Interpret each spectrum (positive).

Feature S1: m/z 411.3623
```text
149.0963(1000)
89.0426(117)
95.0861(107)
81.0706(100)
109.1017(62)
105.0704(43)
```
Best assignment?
The ion is C29H47O+. Estimated probability 0.99. RT = 577 s.
Annotated peaks: 81.0706: C6H9+; 95.0861: C7H11+; 105.0704: C8H9+; 109.1017: C8H13+; 149.0963: C10H13O+

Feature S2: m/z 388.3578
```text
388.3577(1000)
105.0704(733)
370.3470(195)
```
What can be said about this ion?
C26H46NO+; most likely C26H45NO as [M+H]+. No structure assigned. Estimated probability 0.87. RT = 591 s.
Annotated peaks: 105.0704: C8H9+; 370.3470: C26H44N+ loss of H2O; 388.3577: C26H46NO+ precursor

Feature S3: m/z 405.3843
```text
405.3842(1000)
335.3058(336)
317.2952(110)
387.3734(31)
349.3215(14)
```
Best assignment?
Best formula C26H48N2O as [M+H]+; not identified further. RT = 598 s.
Annotated peaks: 317.2952: C21H37N2+ loss of C5H12O; 335.3058: C21H39N2O+ loss of C5H10; 349.3215: C22H41N2O+ loss of C4H8; 387.3734: C26H47N2+ loss of H2O; 405.3842: C26H49N2O+ precursor

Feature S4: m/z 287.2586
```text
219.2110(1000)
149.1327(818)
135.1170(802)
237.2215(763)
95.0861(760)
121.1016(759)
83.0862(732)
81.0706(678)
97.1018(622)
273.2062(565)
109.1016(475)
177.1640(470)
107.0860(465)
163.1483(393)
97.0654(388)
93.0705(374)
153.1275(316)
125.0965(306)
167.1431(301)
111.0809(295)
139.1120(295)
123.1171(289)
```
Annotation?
C17H35O3+; most likely C17H34O3 as [M+H]+. No structure assigned. Class: Fatty Acyls. Estimated probability 0.99. RT = 597 s.
Annotated peaks: 81.0706: C6H9+; 83.0862: C6H11+; 93.0705: C7H9+; 95.0861: C7H11+; 97.0654: C6H9O+; 97.1018: C7H13+; 107.0860: C8H11+; 109.1016: C8H13+; 111.0809: C7H11O+; 121.1016: C9H13+; 123.1171: C9H15+; 125.0965: C8H13O+; 135.1170: C10H15+; 139.1120: C9H15O+; 149.1327: C11H17+; 153.1275: C10H17O+; 219.2110: C16H27+ loss of CH8O3; 237.2215: C16H29O+ loss of CH6O2

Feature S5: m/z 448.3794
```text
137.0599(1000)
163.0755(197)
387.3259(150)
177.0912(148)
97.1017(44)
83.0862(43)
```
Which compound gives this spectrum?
Ion C28H50NO3+; neutral C28H49NO3, RDBE 5; structure open. RT = 590 s.
Annotated peaks: 83.0862: C6H11+; 97.1017: C7H13+; 137.0599: C8H9O2+; 163.0755: C10H11O2+; 177.0912: C11H13O2+; 387.3259: C26H43O2+ loss of C2H7NO

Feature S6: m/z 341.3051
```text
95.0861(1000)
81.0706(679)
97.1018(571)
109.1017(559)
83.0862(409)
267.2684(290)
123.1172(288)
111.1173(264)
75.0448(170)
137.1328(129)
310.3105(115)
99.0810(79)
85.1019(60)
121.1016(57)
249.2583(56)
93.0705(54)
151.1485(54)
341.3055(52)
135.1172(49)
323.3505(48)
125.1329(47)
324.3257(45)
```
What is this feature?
Best ion formula, uncertain: C21H41O3+. Another ion of the same compound would help confirm this. Estimated probability 0.81. RT = 588 s.
Annotated peaks: 75.0448: C3H7O2+; 81.0706: C6H9+; 83.0862: C6H11+; 85.1019: C6H13+; 93.0705: C7H9+; 95.0861: C7H11+; 97.1018: C7H13+; 99.0810: C6H11O+; 109.1017: C8H13+; 111.1173: C8H15+; 121.1016: C9H13+; 123.1172: C9H15+; 125.1329: C9H17+; 135.1172: C10H15+; 137.1328: C10H17+; 151.1485: C11H19+; 249.2583: C18H33+ loss of C3H8O3; 267.2684: C18H35O+ loss of C3H6O2; 341.3055: C21H41O3+ precursor

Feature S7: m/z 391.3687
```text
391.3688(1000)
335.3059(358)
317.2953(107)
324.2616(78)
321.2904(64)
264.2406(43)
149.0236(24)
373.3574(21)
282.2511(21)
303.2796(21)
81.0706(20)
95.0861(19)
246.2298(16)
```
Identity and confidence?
Best ion formula, uncertain: C25H47N2O+. Estimated probability 0.78. RT = 588 s.
Annotated peaks: 81.0706: C6H9+; 95.0861: C7H11+; 303.2796: C20H35N2+ loss of C5H12O; 317.2953: C21H37N2+ loss of C4H10O; 321.2904: C20H37N2O+ loss of C5H10; 335.3059: C21H39N2O+ loss of C4H8; 373.3574: C25H45N2+ loss of H2O; 391.3688: C25H47N2O+ precursor

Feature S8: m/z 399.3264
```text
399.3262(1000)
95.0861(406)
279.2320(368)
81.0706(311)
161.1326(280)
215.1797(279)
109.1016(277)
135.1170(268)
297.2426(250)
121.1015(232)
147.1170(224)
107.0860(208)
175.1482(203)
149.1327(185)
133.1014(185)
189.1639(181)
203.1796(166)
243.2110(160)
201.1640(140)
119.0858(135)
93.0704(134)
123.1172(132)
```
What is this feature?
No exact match. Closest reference: ChenoDeoxyCholic acid, CC(CCC(=O)O)C1CCC2C3C(O)CC4CC(O)CCC4(C)C3CCC12C ([M+H-2H2O]+ 357.2788), shifted by +42.0470 (+C3H6). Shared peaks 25, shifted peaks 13. That gives C27H43O2+. The link is tentative. RT = 575 s.
Annotated peaks: 81.0706: C6H9+; 93.0704: C7H9+; 95.0861: C7H11+; 107.0860: C8H11+; 109.1016: C8H13+; 119.0858: C9H11+; 121.1015: C9H13+; 123.1172: C9H15+; 133.1014: C10H13+; 135.1170: C10H15+; 147.1170: C11H15+; 149.1327: C11H17+; 161.1326: C12H17+; 175.1482: C13H19+; 189.1639: C14H21+; 201.1640: C15H21+; 203.1796: C15H23+; 215.1797: C16H23+; 243.2110: C18H27+; 399.3262: C27H43O2+ precursor

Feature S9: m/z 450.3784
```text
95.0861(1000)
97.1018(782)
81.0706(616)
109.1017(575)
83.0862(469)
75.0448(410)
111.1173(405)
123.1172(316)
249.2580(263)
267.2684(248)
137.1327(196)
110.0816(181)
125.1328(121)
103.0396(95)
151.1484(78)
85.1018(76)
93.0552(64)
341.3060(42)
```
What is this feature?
C24H52NO6+; most likely C24H48O6 as [M+NH4]+. No structure assigned. Estimated probability 0.94. RT = 587 s.
Annotated peaks: 75.0448: C3H7O2+; 81.0706: C6H9+; 83.0862: C6H11+; 85.1018: C6H13+; 93.0552: C3H9O3+; 95.0861: C7H11+; 97.1018: C7H13+; 103.0396: C4H7O3+; 109.1017: C8H13+; 111.1173: C8H15+; 123.1172: C9H15+; 125.1328: C9H17+; 137.1327: C10H17+; 151.1484: C11H19+; 341.3060: C21H41O3+

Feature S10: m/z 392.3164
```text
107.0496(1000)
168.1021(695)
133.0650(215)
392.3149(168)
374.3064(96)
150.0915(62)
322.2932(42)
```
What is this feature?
C24H42NO3+; most likely C24H41NO3 as [M+H]+. No structure assigned. Estimated probability 0.99. RT = 586 s.
Structure candidates for C24H41NO3 [M+H]+, most likely first: CCCCCCCCCCCCCCC(=O)NC(CO)Cc1ccc(O)cc1 (in silico): 0.16; none of these: 0.84
Annotated peaks: 107.0496: C7H7O+; 133.0650: C9H9O+; 150.0915: C9H12NO+; 168.1021: C9H14NO2+; 374.3064: C24H40NO2+ loss of H2O; 392.3149: C24H42NO3+ precursor

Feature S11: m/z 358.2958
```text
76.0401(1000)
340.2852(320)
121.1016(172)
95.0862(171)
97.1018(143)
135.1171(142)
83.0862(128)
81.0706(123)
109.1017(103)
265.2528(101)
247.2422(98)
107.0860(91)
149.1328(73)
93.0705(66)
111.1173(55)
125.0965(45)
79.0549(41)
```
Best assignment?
The ion is C20H40NO4+. Class: Carboxylic acids and derivatives. Estimated probability 1.00. RT = 597 s.
Annotated peaks: 76.0401: C2H6NO2+; 79.0549: C6H7+; 81.0706: C6H9+; 83.0862: C6H11+; 93.0705: C7H9+; 95.0862: C7H11+; 97.1018: C7H13+; 107.0860: C8H11+; 109.1017: C8H13+; 111.1173: C8H15+; 121.1016: C9H13+; 125.0965: C8H13O+; 135.1171: C10H15+; 149.1328: C11H17+; 247.2422: C18H31+; 265.2528: C18H33O+ loss of C2H7NO3; 340.2852: C20H38NO3+ loss of H2O

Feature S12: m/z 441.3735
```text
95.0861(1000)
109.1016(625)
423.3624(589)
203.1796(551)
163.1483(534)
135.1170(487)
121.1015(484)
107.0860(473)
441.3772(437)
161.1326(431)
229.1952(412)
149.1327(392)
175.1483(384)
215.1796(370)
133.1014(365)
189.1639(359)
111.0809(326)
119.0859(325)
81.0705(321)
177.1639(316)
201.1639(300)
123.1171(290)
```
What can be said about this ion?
The ion is C30H49O2+. Class: Prenol lipids. Estimated probability 1.00. RT = 592 s.
Annotated peaks: 81.0705: C6H9+; 95.0861: C7H11+; 107.0860: C8H11+; 109.1016: C8H13+; 111.0809: C7H11O+; 119.0859: C9H11+; 121.1015: C9H13+; 123.1171: C9H15+; 133.1014: C10H13+; 135.1170: C10H15+; 149.1327: C11H17+; 161.1326: C12H17+; 163.1483: C12H19+; 175.1483: C13H19+; 177.1639: C13H21+; 189.1639: C14H21+; 201.1639: C15H21+; 203.1796: C15H23+; 215.1796: C16H23+; 229.1952: C17H25+; 423.3624: C30H47O+ loss of H2O; 441.3772: C30H49O2+ precursor

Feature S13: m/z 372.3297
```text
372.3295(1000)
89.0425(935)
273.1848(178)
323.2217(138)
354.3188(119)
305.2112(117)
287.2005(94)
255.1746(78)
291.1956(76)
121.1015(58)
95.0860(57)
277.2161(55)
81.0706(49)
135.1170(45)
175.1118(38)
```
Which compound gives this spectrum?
C22H46NOS+; most likely C22H45NOS as [M+H]+. No structure assigned. Estimated probability 0.94. RT = 581 s.
Annotated peaks: 81.0706: C6H9+; 89.0425: C4H9S+; 95.0860: C7H11+; 121.1015: C9H13+; 135.1170: C10H15+; 354.3188: C22H44NS+ loss of H2O; 372.3295: C22H46NOS+ precursor

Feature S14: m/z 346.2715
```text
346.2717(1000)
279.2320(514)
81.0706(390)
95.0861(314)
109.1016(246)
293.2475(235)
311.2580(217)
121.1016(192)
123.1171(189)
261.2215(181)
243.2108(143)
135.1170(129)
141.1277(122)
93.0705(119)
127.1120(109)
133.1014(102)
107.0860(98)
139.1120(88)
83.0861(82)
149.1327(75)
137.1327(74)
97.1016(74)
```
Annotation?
The ion is C20H37NNaO2+. Another ion of the same compound would help confirm this. Estimated probability 0.92. RT = 587 s.
Annotated peaks: 81.0706: C6H9+; 83.0861: C6H11+; 93.0705: C7H9+; 95.0861: C7H11+; 97.1016: C7H13+; 107.0860: C8H11+; 109.1016: C8H13+; 121.1016: C9H13+; 123.1171: C9H15+; 127.1120: C8H15O+; 133.1014: C10H13+; 135.1170: C10H15+; 137.1327: C10H17+; 139.1120: C9H15O+; 141.1277: C9H17O+; 149.1327: C11H17+; 243.2108: C18H27+; 261.2215: C18H29O+ loss of C2H8NNaO; 279.2320: C18H31O2+ loss of C2H6NNa; 293.2475: C19H33O2+ loss of CH4NNa; 346.2717: C20H37NNaO2+ precursor

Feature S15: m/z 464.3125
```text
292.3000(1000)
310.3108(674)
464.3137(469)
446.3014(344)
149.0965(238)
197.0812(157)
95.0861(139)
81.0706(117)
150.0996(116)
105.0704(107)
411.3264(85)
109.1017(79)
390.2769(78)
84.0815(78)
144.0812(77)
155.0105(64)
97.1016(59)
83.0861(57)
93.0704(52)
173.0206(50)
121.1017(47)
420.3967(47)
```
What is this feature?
Lipid LPE O-18:2 (C23H46NO6P, [M+H]+); chains and positions are not fixed. Estimated probability 0.91. RT = 572 s.
Annotated peaks: 81.0706: C6H9+; 83.0861: C6H11+; 84.0815: C5H10N+; 93.0704: C7H9+; 95.0861: C7H11+; 97.1016: C7H13+; 105.0704: C8H9+; 109.1017: C8H13+; 121.1017: C9H13+; 144.0812: C10H10N+; 149.0965: C10H13O+; 155.0105: C3H8O5P+; 173.0206: C3H10O6P+; 292.3000: C20H38N+; 310.3108: C20H40NO+; 390.2769: C20H41NO4P+ loss of C3H6O2; 464.3137: C23H47NO6P+ precursor

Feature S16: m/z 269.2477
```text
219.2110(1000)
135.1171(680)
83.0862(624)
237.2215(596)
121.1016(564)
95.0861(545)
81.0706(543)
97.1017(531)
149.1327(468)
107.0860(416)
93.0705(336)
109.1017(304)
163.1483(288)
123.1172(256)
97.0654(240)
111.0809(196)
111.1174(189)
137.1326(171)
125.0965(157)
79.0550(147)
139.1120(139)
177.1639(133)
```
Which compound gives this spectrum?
The ion is C17H33O2+. Class: Fatty Acyls. Estimated probability 1.00. RT = 598 s.
Structure candidates for C17H34O3 [M+H-H2O]+, most likely first: methyl 7-hydroxyhexadecanoate, CCCCCCCCCC(O)CCCCCC(=O)OC: 0.07; methyl 10-hydroxyhexadecanoate, CCCCCCC(O)CCCCCCCCC(=O)OC: 0.07; methyl 8-hydroxyhexadecanoate, CCCCCCCCC(O)CCCCCCC(=O)OC: 0.06; methyl 6-hydroxyhexadecanoate, CCCCCCCCCCC(O)CCCCC(=O)OC: 0.05; methyl 9-hydroxyhexadecanoate, CCCCCCCC(O)CCCCCCCC(=O)OC: 0.03; none of these: 0.72
Annotated peaks: 79.0550: C6H7+; 81.0706: C6H9+; 83.0862: C6H11+; 93.0705: C7H9+; 95.0861: C7H11+; 97.0654: C6H9O+; 97.1017: C7H13+; 107.0860: C8H11+; 109.1017: C8H13+; 111.0809: C7H11O+; 111.1174: C8H15+; 121.1016: C9H13+; 123.1172: C9H15+; 125.0965: C8H13O+; 135.1171: C10H15+; 137.1326: C10H17+; 139.1120: C9H15O+; 219.2110: C16H27+ loss of CH6O2; 237.2215: C16H29O+ loss of CH4O

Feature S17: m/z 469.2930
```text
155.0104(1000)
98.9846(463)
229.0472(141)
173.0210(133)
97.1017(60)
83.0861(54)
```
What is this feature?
Lipid LPG O-16:1 (C22H45O8P, [M+H]+); chains and positions are not fixed. Estimated probability 0.92. RT = 580 s.
Annotated peaks: 83.0861: C6H11+; 97.1017: C7H13+; 98.9846: H4O4P+; 155.0104: C3H8O5P+; 173.0210: C3H10O6P+; 229.0472: C6H14O7P+

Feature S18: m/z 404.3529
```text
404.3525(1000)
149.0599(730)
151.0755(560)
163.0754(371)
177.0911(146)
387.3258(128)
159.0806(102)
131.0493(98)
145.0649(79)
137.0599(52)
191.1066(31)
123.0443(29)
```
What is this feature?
The ion is C26H46NO2+. Class: Carboxylic acids and derivatives. Estimated probability 1.00. RT = 579 s.
Annotated peaks: 123.0443: C7H7O2+; 131.0493: C9H7O+; 137.0599: C8H9O2+; 145.0649: C10H9O+; 149.0599: C9H9O2+; 151.0755: C9H11O2+; 159.0806: C11H11O+; 163.0754: C10H11O2+; 177.0911: C11H13O2+; 191.1066: C12H15O2+; 387.3258: C26H43O2+ loss of NH3; 404.3525: C26H46NO2+ precursor

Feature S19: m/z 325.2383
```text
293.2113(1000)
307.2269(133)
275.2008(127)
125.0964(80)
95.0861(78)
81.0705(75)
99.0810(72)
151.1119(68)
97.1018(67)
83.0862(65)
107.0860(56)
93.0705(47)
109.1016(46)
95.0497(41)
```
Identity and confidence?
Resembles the [M+H]+ spectrum of FA 18:3;O2 (m/z 311.2217); the precursor differs by +CH2. (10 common, 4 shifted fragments) Formula C19H32O4, [M+H]+. The link is tentative. RT = 581 s.
Annotated peaks: 81.0705: C6H9+; 83.0862: C6H11+; 93.0705: C7H9+; 95.0861: C7H11+; 97.1018: C7H13+; 99.0810: C6H11O+; 107.0860: C8H11+; 109.1016: C8H13+; 125.0964: C8H13O+; 151.1119: C10H15O+; 275.2008: C18H27O2+ loss of CH6O2; 293.2113: C18H29O3+ loss of CH4O; 307.2269: C19H31O3+ loss of H2O

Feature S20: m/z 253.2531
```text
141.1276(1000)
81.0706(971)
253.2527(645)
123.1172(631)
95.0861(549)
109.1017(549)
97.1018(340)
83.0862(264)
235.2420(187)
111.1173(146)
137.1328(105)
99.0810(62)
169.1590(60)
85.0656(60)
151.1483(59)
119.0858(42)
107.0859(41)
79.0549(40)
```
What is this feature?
The ion is C17H33O+. Estimated probability 1.00. RT = 594 s.
Annotated peaks: 79.0549: C6H7+; 81.0706: C6H9+; 83.0862: C6H11+; 85.0656: C5H9O+; 95.0861: C7H11+; 97.1018: C7H13+; 99.0810: C6H11O+; 107.0859: C8H11+; 109.1017: C8H13+; 111.1173: C8H15+; 123.1172: C9H15+; 137.1328: C10H17+; 141.1276: C9H17O+; 151.1483: C11H19+; 169.1590: C11H21O+ loss of C6H12; 235.2420: C17H31+ loss of H2O; 253.2527: C17H33O+ precursor

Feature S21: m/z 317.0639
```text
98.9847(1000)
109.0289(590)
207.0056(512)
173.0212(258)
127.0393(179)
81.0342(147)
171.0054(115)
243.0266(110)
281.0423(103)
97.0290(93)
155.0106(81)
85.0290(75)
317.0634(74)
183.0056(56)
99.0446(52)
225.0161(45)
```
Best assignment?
The ion is C9H18O10P+. Estimated probability 1.00. RT = 580 s.
Annotated peaks: 81.0342: C5H5O+; 85.0290: C4H5O2+; 97.0290: C5H5O2+; 98.9847: H4O4P+; 99.0446: C5H7O2+; 109.0289: C6H5O2+; 127.0393: C6H7O3+; 155.0106: C3H8O5P+; 171.0054: C3H8O6P+; 173.0212: C3H10O6P+; 183.0056: C4H8O6P+; 207.0056: C6H8O6P+; 225.0161: C6H10O7P+ loss of C3H8O3; 243.0266: C6H12O8P+ loss of C3H6O2; 281.0423: C9H14O8P+ loss of 2 H2O; 317.0634: C9H18O10P+ precursor

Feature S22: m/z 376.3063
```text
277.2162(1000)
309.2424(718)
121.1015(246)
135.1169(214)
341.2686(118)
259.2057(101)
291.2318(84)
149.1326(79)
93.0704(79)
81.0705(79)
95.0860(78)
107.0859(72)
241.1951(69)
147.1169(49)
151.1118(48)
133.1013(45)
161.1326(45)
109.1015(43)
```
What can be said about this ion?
C20H42NO5+; most likely C20H38O5 as [M+NH4]+. No structure assigned. Class: Fatty Acyls. Estimated probability 0.98. RT = 578 s.
Annotated peaks: 81.0705: C6H9+; 93.0704: C7H9+; 95.0860: C7H11+; 107.0859: C8H11+; 109.1015: C8H13+; 121.1015: C9H13+; 133.1013: C10H13+; 135.1169: C10H15+; 147.1169: C11H15+; 149.1326: C11H17+; 151.1118: C10H15O+; 161.1326: C12H17+; 259.2057: C18H27O+; 277.2162: C18H29O2+ loss of C2H13NO3; 291.2318: C19H31O2+ loss of CH11NO3; 309.2424: C19H33O3+ loss of CH9NO2; 341.2686: C20H37O4+ loss of H2O + NH3

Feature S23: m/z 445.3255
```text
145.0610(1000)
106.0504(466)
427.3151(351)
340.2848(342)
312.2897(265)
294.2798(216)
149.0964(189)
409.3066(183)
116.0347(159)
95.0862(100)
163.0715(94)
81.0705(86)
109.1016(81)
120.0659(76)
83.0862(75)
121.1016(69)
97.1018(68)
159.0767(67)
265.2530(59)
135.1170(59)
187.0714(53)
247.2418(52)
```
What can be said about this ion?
C23H45N2O6+; most likely C23H44N2O6 as [M+H]+. No structure assigned. Class: Carboxylic acids and derivatives. Estimated probability 0.99. RT = 573 s.
Structure candidates for C23H44N2O6 [M+H]+, most likely first: CCCCCCCCCCCCCCCC(O)CC(=O)NCC(=O)NC(CO)C(=O)O (in silico): 0.21; none of these: 0.79
Annotated peaks: 81.0705: C6H9+; 83.0862: C6H11+; 95.0862: C7H11+; 97.1018: C7H13+; 106.0504: C3H8NO3+; 109.1016: C8H13+; 116.0347: C4H6NO3+; 120.0659: C4H10NO3+; 121.1016: C9H13+; 135.1170: C10H15+; 145.0610: C5H9N2O3+; 149.0964: C10H13O+; 159.0767: C6H11N2O3+; 163.0715: C5H11N2O4+; 187.0714: C7H11N2O4+; 247.2418: C18H31+; 265.2530: C18H33O+; 294.2798: C19H36NO+; 312.2897: C19H38NO2+; 340.2848: C20H38NO3+; 409.3066: C23H41N2O4+ loss of 2 H2O

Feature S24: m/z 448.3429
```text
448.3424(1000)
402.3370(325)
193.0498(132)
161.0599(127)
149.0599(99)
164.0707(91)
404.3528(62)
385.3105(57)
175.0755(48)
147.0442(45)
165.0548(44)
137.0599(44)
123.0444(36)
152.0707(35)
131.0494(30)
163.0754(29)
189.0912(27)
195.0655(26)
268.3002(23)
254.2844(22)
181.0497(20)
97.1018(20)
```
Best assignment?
The ion is C27H46NO4+. Estimated probability 0.99. RT = 577 s.
Annotated peaks: 97.1018: C7H13+; 123.0444: C7H7O2+; 131.0494: C9H7O+; 137.0599: C8H9O2+; 147.0442: C9H7O2+; 149.0599: C9H9O2+; 152.0707: C8H10NO2+; 161.0599: C10H9O2+; 163.0754: C10H11O2+; 164.0707: C9H10NO2+; 165.0548: C9H9O3+; 175.0755: C11H11O2+; 181.0497: C9H9O4+; 189.0912: C12H13O2+; 193.0498: C10H9O4+; 195.0655: C10H11O4+; 254.2844: C17H36N+; 268.3002: C18H38N+; 385.3105: C26H41O2+ loss of CH5NO2; 402.3370: C26H44NO2+ loss of CH2O2; 404.3528: C26H46NO2+ loss of CO2; 448.3424: C27H46NO4+ precursor

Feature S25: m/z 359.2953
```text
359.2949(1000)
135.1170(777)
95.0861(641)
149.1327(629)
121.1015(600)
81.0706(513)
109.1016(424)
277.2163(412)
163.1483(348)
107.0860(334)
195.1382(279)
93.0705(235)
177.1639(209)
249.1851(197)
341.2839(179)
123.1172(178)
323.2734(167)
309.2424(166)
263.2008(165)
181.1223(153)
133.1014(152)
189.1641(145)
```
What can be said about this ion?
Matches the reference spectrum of Lithocholic acid. Formula C24H40O3, ion [M+H-H2O]+, structure CC(CCC(=O)O)C1CCC2C3CCC4CC(O)CCC4(C)C3CCC12C. Belongs to Lipids and lipid-like molecules / Steroids and steroid derivatives. RT = 579 s.
Annotated peaks: 81.0706: C6H9+; 93.0705: C7H9+; 95.0861: C7H11+; 107.0860: C8H11+; 109.1016: C8H13+; 121.1015: C9H13+; 123.1172: C9H15+; 133.1014: C10H13+; 135.1170: C10H15+; 149.1327: C11H17+; 163.1483: C12H19+; 177.1639: C13H21+; 181.1223: C11H17O2+; 189.1641: C14H21+; 195.1382: C12H19O2+; 249.1851: C16H25O2+; 263.2008: C17H27O2+ loss of C7H12; 277.2163: C18H29O2+ loss of C6H10; 323.2734: C24H35+ loss of 2 H2O; 341.2839: C24H37O+ loss of H2O; 359.2949: C24H39O2+ precursor

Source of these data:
Organism or sample type: Mus musculus
Mass spectrometer: Q Exactive
Preparation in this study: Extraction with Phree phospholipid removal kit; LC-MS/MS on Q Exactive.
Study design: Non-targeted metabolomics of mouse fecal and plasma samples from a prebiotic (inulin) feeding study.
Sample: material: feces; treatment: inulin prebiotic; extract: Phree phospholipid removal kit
Project: Plasma and Fecal Samples
